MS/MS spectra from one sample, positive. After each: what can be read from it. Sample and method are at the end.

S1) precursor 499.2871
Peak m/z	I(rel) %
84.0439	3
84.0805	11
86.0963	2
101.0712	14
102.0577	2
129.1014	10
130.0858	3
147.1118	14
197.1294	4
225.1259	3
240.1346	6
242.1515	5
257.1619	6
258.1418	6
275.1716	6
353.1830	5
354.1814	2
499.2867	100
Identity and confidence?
Likely formula C22H38N6O7 ([M+H]+, ion C22H39N6O7+). Class: Polypeptides.
Assigned peaks: 499.2867 precursor; 354.1814 C20H24N3O3+; 275.1716 C11H23N4O4+; 240.1346 C11H18N3O3+; 225.1259 C14H15N3+•; 147.1118 C6H15N2O2+; 130.0858 C6H12NO2+; 129.1014 C6H13N2O+; 101.0712 C4H9N2O+; 86.0963 C5H12N+; 84.0805 C5H10N+; 84.0439 C4H6NO+
Chance of each structure for C22H38N6O7 [M+H]+: CC(C)CC(NC(=O)C1CCC(=O)N1)C(=O)NC(CCC(N)=O)C(=O)NC(CCCCN)C(=O)O (in silico) (0.09); CCC(C)C(NC(=O)C1CCC(=O)N1)C(=O)NC(CCC(N)=O)C(=O)NC(CCCCN)C(=O)O (in silico) (0.08); not listed (0.83)

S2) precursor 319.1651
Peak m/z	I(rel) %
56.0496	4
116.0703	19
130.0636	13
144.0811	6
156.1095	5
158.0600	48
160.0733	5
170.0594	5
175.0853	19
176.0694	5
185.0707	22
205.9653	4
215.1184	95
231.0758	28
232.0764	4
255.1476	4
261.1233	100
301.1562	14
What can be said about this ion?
Likely formula C17H22N2O4 ([M+H]+, ion C17H23N2O4+).
Assigned peaks: 261.1233 C14H17N2O3+; 255.1476 C16H19N2O+; 231.0758 C12H11N2O3+; 215.1184 C13H15N2O+; 185.0707 C11H9N2O+; 170.0594 C11H8NO+; 158.0600 C10H8NO+; 144.0811 C10H10N+; 116.0703 C5H10NO2+; 56.0496 C3H6N+

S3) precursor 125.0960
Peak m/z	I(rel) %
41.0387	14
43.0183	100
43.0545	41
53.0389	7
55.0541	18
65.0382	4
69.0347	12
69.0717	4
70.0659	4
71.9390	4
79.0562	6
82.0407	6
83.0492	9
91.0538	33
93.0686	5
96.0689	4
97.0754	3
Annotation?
Ion formula C8H13O+; adduct and structure open. Class: Organooxygen compounds.
Assigned peaks: 91.0538 C7H7+; 83.0492 C5H7O+; 65.0382 C5H5+; 55.0541 C4H7+; 53.0389 C4H5+; 43.0545 C3H7+; 43.0183 C2H3O+; 41.0387 C3H5+

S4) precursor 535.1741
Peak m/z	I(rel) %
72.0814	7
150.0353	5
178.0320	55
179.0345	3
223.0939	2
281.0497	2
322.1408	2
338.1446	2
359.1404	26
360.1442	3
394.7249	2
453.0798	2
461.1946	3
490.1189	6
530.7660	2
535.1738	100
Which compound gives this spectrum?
Likely formula C25H30N2O9S ([M+H]+, ion C25H31N2O9S+). Class: Benzothiazepines.
Assigned peaks: 535.1738 precursor; 359.1404 C19H23N2O3S+; 178.0320 C9H8NOS+; 72.0814 C4H10N+
Chance of each structure for C25H30N2O9S [M+H]+: CN(C)CCN1C(=O)C(OC2OC(C(=O)O)C(O)C(O)C2O)C(c2ccc(O)cc2)Sc2ccccc21 (in silico) (0.16); not listed (0.84)

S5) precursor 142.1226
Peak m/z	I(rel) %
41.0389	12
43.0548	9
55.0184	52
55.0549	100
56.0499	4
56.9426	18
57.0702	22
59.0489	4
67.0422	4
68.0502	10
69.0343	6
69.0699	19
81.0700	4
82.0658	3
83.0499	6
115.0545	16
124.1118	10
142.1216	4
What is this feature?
Ion formula C8H16NO+; adduct and structure open. Class: Carboxylic acids and derivatives.
Assigned peaks: 142.1216 precursor; 124.1118 C8H14N+; 83.0499 C5H7O+; 69.0699 C5H9+; 69.0343 C4H5O+; 68.0502 C4H6N+; 57.0702 C4H9+; 56.0499 C3H6N+; 55.0549 C4H7+; 55.0184 C3H3O+; 43.0548 C3H7+; 41.0389 C3H5+

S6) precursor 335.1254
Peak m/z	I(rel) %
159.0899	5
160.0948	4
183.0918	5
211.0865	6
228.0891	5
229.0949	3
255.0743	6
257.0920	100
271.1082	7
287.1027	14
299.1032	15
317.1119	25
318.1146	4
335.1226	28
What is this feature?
Likely formula C16H18N2O6 ([M+H]+, ion C16H19N2O6+).
Assigned peaks: 335.1226 precursor; 317.1119 C16H17N2O5+; 299.1032 C16H15N2O4+; 287.1027 C15H15N2O4+; 271.1082 C15H15N2O3+; 257.0920 C14H13N2O3+; 211.0865 C13H11N2O+; 183.0918 C12H11N2+

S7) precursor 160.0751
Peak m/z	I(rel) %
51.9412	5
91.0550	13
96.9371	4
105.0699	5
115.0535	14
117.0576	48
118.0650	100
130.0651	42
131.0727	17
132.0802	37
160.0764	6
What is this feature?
Ion formula C10H10NO+; adduct and structure open. Class: Indoles and derivatives.
Assigned peaks: 160.0764 precursor; 132.0802 C9H10N+; 131.0727 C9H9N+•; 130.0651 C9H8N+; 118.0650 C8H8N+; 117.0576 C8H7N+•; 115.0535 C9H7+; 105.0699 C8H9+; 91.0550 C7H7+

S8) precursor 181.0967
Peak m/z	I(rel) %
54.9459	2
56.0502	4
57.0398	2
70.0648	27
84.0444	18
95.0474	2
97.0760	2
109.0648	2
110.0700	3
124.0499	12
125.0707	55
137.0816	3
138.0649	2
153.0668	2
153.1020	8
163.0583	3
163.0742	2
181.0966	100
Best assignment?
Ion formula C9H13N2O2+; adduct and structure open.
Assigned peaks: 181.0966 precursor; 153.1020 C8H13N2O+; 125.0707 C6H9N2O+; 84.0444 C4H6NO+; 70.0648 C4H8N+; 56.0502 C3H6N+

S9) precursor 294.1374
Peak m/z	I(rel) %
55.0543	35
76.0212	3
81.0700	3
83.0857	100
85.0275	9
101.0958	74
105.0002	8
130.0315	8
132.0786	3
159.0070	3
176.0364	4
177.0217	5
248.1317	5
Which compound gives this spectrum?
Ion formula C12H24NO5S+; adduct and structure open. Class: Carboxylic acids and derivatives.
Assigned peaks: 248.1317 C11H22NO3S+; 177.0217 C6H9O4S+; 176.0364 C6H10NO3S+; 130.0315 C5H8NOS+; 105.0002 C3H5O2S+; 101.0958 C6H13O+; 85.0275 C4H5O2+; 83.0857 C6H11+; 55.0543 C4H7+

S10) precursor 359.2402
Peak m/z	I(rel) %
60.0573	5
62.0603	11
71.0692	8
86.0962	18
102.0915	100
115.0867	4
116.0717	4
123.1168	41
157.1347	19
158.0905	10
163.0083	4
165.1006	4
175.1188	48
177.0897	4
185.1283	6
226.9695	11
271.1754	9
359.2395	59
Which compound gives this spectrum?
Likely formula C15H30N6O4 ([M+H]+, ion C15H31N6O4+). Class: Polypeptides.
Assigned peaks: 359.2395 precursor; 271.1754 C12H23N4O3+; 185.1283 C9H17N2O2+; 175.1188 C6H15N4O2+; 123.1168 C9H15+; 102.0915 C5H12NO+; 86.0962 C5H12N+; 62.0603 C2H8NO+
Chance of each structure for C15H30N6O4 [M+H]+: alanylisoleucylarginine, CCC(C)C(NC(=O)C(C)N)C(=O)NC(CCCN=C(N)N)C(=O)O (0.17); alanylleucylarginine, CC(C)CC(NC(=O)C(C)N)C(=O)NC(CCCN=C(N)N)C(=O)O (0.08); not listed (0.75)

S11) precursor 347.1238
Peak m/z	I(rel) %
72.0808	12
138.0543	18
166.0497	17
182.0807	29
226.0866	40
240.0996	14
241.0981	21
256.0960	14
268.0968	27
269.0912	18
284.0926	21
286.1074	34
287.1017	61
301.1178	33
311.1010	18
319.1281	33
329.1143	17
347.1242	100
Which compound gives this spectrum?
Likely formula C17H18N2O6 ([M+H]+, ion C17H19N2O6+).
Assigned peaks: 347.1242 precursor; 329.1143 C17H17N2O5+; 319.1281 C16H19N2O5+; 311.1010 C17H15N2O4+; 301.1178 C16H17N2O4+; 287.1017 C15H15N2O4+; 286.1074 C16H16NO4+; 284.0926 C16H14NO4+; 269.0912 C15H13N2O3+; 268.0968 C16H14NO3+; 256.0960 C15H14NO3+; 240.0996 C12H16O5+•; 226.0866 C14H12NO2+; 182.0807 C9H12NO3+; 166.0497 C8H8NO3+; 138.0543 C7H8NO2+; 72.0808 C4H10N+
Chance of each structure for C17H18N2O6 [M+H]+: O=Cc1cc(CCC(=O)O)c(Cc2[nH]c(C=O)cc2CCC(=O)O)[nH]1 (0.10); Miraxanthin V, O=C(O)C1=CC(=CC=NCCc2ccc(O)c(O)c2)CC(C(=O)O)N1 (0.04); not listed (0.86)

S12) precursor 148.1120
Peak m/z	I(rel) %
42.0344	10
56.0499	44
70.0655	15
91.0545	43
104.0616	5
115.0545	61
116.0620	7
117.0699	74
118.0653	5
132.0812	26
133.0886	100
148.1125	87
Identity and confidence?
Ion formula C10H14N+; adduct and structure open.
Assigned peaks: 148.1125 precursor; 132.0812 C9H10N+; 118.0653 C8H8N+; 117.0699 C9H9+; 91.0545 C7H7+; 70.0655 C4H8N+; 56.0499 C3H6N+; 42.0344 C2H4N+

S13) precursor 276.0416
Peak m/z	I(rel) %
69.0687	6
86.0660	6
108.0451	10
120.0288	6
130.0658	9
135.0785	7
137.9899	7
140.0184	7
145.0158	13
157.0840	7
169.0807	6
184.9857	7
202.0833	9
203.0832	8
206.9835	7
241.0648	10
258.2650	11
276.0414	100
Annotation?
Likely formula C10H11N3O3S ([M+Na]+, ion C10H11N3NaO3S+). Class: Benzene and substituted derivatives. Another ion of the same compound would help confirm this.
Assigned peaks: 276.0414 precursor; 206.9835 C6H4N2NaO3S+; 135.0785 C7H9N3+•; 130.0658 C9H8N+; 108.0451 C6H6NO+

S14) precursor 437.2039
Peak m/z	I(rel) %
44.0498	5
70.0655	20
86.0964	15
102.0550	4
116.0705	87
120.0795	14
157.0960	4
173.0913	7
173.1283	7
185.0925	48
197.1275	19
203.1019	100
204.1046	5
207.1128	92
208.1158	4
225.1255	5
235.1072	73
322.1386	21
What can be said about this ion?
Likely formula C20H28N4O7 ([M+H]+, ion C20H29N4O7+). Class: Polypeptides.
Assigned peaks: 322.1386 C15H20N3O5+; 235.1072 C12H15N2O3+; 207.1128 C11H15N2O2+; 203.1019 C8H15N2O4+; 197.1275 C10H17N2O2+; 185.0925 C8H13N2O3+; 173.1283 C8H17N2O2+; 173.0913 C7H13N2O3+; 157.0960 C7H13N2O2+; 116.0705 C5H10NO2+; 102.0550 C4H8NO2+; 86.0964 C5H12N+; 70.0655 C4H8N+; 44.0498 C2H6N+
Chance of each structure for C20H28N4O7 [M+H]+: NC(CO)C(=O)NC(Cc1ccccc1)C(=O)NC(CO)C(=O)N1CCCC1C(=O)O (in silico) (0.17); not listed (0.83)

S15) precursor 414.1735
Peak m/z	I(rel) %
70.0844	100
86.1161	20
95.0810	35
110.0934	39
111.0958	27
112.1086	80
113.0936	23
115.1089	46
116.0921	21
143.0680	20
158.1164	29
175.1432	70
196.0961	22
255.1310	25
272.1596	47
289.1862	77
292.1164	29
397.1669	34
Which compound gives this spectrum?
Unknown.

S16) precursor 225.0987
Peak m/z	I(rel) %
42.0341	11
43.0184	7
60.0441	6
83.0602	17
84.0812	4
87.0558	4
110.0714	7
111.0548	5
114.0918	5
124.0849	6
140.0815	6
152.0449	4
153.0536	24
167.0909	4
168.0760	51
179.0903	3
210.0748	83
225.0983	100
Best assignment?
Likely formula C9H12N4O3 ([M+H]+, ion C9H13N4O3+). Class: Imidazopyrimidines.
Assigned peaks: 225.0983 precursor; 210.0748 C8H10N4O3+•; 168.0760 C7H10N3O2+; 152.0449 C6H6N3O2+; 140.0815 C6H10N3O+; 114.0918 C6H12NO+; 111.0548 C5H7N2O+; 110.0714 C5H8N3+; 87.0558 C3H7N2O+; 84.0812 C5H10N+; 83.0602 C4H7N2+; 60.0441 C2H6NO+; 43.0184 C2H3O+; 42.0341 C2H4N+
Chance of each structure for C9H12N4O3 [M+H]+: Theacrine, Cn1c(=O)c2c(n(C)c1=O)n(C)c(=O)n2C (0.30); 8-methoxy-1,3,9-trimethylpurine-2,6-dione, COc1nc2c(=O)n(C)c(=O)n(C)c2n1C (0.14); 8-methoxy-1,3,7-trimethylpurine-2,6-dione, COc1nc2c(c(=O)n(C)c(=O)n2C)n1C (0.10); 6,8-dimethoxy-3,9-dimethylpurin-2-one, COc1nc(=O)n(C)c2c1nc(OC)n2C (0.04); not listed (0.42)

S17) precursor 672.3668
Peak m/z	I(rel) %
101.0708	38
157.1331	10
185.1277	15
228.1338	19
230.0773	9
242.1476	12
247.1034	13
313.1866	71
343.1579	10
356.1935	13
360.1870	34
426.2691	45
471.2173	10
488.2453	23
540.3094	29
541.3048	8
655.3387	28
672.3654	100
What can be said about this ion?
Likely formula C28H49N9O10 ([M+H]+, ion C28H50N9O10+).
Assigned peaks: 672.3654 precursor; 655.3387 C28H47N8O10+; 540.3094 C19H42N9O9+; 488.2453 C19H34N7O8+; 247.1034 C8H15N4O5+; 228.1338 C10H18N3O3+; 185.1277 C9H17N2O2+; 157.1331 C8H17N2O+; 101.0708 C4H9N2O+

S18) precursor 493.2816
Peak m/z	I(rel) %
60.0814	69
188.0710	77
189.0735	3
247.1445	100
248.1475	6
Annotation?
Ion formula C28H37N4O4+; adduct and structure open.
Assigned peaks: 247.1445 C14H19N2O2+; 188.0710 C11H10NO2+; 60.0814 C3H10N+

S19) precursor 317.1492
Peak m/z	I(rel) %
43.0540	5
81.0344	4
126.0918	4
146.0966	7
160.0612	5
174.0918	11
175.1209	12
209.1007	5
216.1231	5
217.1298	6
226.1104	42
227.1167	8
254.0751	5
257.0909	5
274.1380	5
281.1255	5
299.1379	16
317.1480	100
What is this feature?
Ion formula probably C17H21N2O4+.
Assigned peaks: 317.1480 precursor; 299.1379 C17H19N2O3+; 257.0909 C14H13N2O3+; 227.1167 C14H15N2O+; 226.1104 C14H14N2O+•; 174.0918 C11H12NO+; 146.0966 C10H12N+; 126.0918 C7H12NO+; 81.0344 C5H5O+; 43.0540 C3H7+

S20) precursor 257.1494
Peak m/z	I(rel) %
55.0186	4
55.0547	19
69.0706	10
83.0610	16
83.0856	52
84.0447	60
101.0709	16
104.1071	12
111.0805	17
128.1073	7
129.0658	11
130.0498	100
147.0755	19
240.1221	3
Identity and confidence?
Likely formula C12H20N2O4 ([M+H]+, ion C12H21N2O4+). Class: Carboxylic acids and derivatives.
Assigned peaks: 147.0755 C5H11N2O3+; 130.0498 C5H8NO3+; 129.0658 C5H9N2O2+; 128.1073 C7H14NO+; 111.0805 C7H11O+; 104.1071 C5H14NO+; 101.0709 C4H9N2O+; 84.0447 C4H6NO+; 83.0856 C6H11+; 83.0610 C4H7N2+; 69.0706 C5H9+; 55.0547 C4H7+
Chance of each structure for C12H20N2O4 [M+H]+: N(2)-[(2E)-3-methylhex-2-enoyl]-glutamine, CCCC(C)=CC(=O)NC(CCC(N)=O)C(=O)O (0.17); 5-amino-2-(hept-2-enoylamino)-5-oxopentanoic acid, CCCCC=CC(=O)NC(CCC(N)=O)C(=O)O (in silico) (0.06); not listed (0.77)

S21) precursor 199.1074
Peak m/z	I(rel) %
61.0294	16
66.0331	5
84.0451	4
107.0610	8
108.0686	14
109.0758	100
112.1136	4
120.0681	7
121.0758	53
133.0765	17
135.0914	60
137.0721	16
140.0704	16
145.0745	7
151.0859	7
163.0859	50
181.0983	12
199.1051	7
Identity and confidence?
Likely formula C9H14N2O3 ([M+H]+, ion C9H15N2O3+). Class: Diazines.
Assigned peaks: 199.1051 precursor; 163.0859 C9H11N2O+; 151.0859 C8H11N2O+; 140.0704 C7H10NO2+; 135.0914 C8H11N2+; 133.0765 C8H9N2+; 121.0758 C7H9N2+; 109.0758 C6H9N2+; 108.0686 C6H8N2+•; 107.0610 C6H7N2+; 84.0451 C4H6NO+; 66.0331 C4H4N+
Chance of each structure for C9H14N2O3 [M+H]+: 2-Methyl-3-(2',3',4'-trihydroxybutyl)pyrazine, Cc1nccnc1CC(O)C(O)CO (0.39); 4-(6-methylpyrazin-2-yl)butane-1,2,3-triol, Cc1cncc(CC(O)C(O)CO)n1 (0.14); not listed (0.47)

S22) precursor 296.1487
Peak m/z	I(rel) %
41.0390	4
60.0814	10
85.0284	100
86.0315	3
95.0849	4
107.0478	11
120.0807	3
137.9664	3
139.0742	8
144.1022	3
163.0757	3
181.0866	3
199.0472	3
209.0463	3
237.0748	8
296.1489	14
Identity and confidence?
Ion formula C15H22NO5+; adduct and structure open. Class: Fatty Acyls.
Assigned peaks: 296.1489 precursor; 237.0748 C12H13O5+; 139.0742 C8H11O2+; 85.0284 C4H5O2+; 60.0814 C3H10N+

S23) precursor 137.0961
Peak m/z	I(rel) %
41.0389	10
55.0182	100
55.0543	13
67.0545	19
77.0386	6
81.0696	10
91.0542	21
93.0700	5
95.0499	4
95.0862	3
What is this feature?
Ion formula C9H13O+; adduct and structure open.
Assigned peaks: 93.0700 C7H9+; 91.0542 C7H7+; 81.0696 C6H9+; 77.0386 C6H5+; 67.0545 C5H7+; 55.0543 C4H7+; 55.0182 C3H3O+; 41.0389 C3H5+

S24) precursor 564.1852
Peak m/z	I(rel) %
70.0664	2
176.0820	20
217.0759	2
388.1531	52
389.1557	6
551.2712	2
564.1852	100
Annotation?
Likely formula C25H30ClN5O8 ([M+H]+, ion C25H31ClN5O8+). Class: Diazinanes.
Assigned peaks: 564.1852 precursor; 388.1531 C19H23ClN5O2+; 217.0759 C15H9N2+; 176.0820 C9H10N3O+
Chance of each structure for C25H30ClN5O8 [M+H]+: O=C(O)C1OC(Oc2ccc(N3CCN(CCCn4nc5ccccn5c4=O)CC3)cc2Cl)C(O)C(O)C1O (in silico) (0.21); not listed (0.79)

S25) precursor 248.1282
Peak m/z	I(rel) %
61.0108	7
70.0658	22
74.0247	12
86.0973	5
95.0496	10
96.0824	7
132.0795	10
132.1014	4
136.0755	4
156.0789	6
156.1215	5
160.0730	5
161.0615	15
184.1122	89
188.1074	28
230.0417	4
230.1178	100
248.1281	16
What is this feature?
Ion formula C14H18NO3+; adduct and structure open.
Assigned peaks: 248.1281 precursor; 230.1178 C14H16NO2+; 188.1074 C12H14NO+; 184.1122 C13H14N+; 136.0755 C8H10NO+; 132.1014 C6H14NO2+; 95.0496 C6H7O+; 70.0658 C4H8N+

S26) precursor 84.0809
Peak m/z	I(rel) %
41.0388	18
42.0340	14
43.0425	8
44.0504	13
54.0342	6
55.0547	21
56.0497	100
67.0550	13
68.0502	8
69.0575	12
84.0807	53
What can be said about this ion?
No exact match. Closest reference: 1,4-Diazabicyclo[2.2.2]octane, C1CN2CCN1CC2 ([M+H]+ 113.1073), shifted by -29.0265 (-CH3N). Ion C5H10N+, neutral C5H9N. The link is tentative. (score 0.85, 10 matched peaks).
Assigned peaks: 84.0807 precursor; 68.0502 C4H6N+; 56.0497 C3H6N+; 55.0547 C4H7+; 54.0342 C3H4N+; 44.0504 C2H6N+; 42.0340 C2H4N+; 41.0388 C3H5+

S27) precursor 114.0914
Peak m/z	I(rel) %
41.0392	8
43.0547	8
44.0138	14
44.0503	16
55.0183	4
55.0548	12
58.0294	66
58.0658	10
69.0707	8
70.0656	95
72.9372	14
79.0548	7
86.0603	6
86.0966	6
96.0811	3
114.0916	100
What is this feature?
Likely formula C6H11NO ([M+H]+, ion C6H12NO+).
Assigned peaks: 114.0916 precursor; 86.0966 C5H12N+; 86.0603 C4H8NO+; 79.0548 C6H7+; 70.0656 C4H8N+; 69.0707 C5H9+; 58.0658 C3H8N+; 58.0294 C2H4NO+; 55.0548 C4H7+; 55.0183 C3H3O+; 44.0503 C2H6N+; 44.0138 CH2NO+; 43.0547 C3H7+; 41.0392 C3H5+

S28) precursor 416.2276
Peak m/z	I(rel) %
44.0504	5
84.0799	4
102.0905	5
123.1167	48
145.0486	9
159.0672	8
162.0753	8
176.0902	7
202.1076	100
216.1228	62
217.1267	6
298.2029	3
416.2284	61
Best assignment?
Likely formula C20H33NO8 ([M+H]+, ion C20H34NO8+).
Assigned peaks: 416.2284 precursor; 216.1228 C10H18NO4+; 202.1076 C9H16NO4+; 162.0753 C6H12NO4+; 145.0486 C6H9O4+; 123.1167 C9H15+; 102.0905 C5H12NO+; 44.0504 C2H6N+

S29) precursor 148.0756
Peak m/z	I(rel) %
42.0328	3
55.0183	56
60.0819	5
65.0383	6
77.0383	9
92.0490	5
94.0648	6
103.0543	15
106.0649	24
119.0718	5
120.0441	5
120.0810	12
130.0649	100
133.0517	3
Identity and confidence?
Likely formula C9H9NO ([M+H]+, ion C9H10NO+).
Assigned peaks: 130.0649 C9H8N+; 120.0810 C8H10N+; 120.0441 C7H6NO+; 106.0649 C7H8N+; 103.0543 C8H7+; 94.0648 C6H8N+; 92.0490 C6H6N+; 77.0383 C6H5+; 65.0383 C5H5+; 55.0183 C3H3O+

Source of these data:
Source: Homo sapiens
Mass spectrometer: 6545 Q-TOF LC/MS
Study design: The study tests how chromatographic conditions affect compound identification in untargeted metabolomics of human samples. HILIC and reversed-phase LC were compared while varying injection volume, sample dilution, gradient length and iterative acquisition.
Dose: 30 uL injection
Dataset: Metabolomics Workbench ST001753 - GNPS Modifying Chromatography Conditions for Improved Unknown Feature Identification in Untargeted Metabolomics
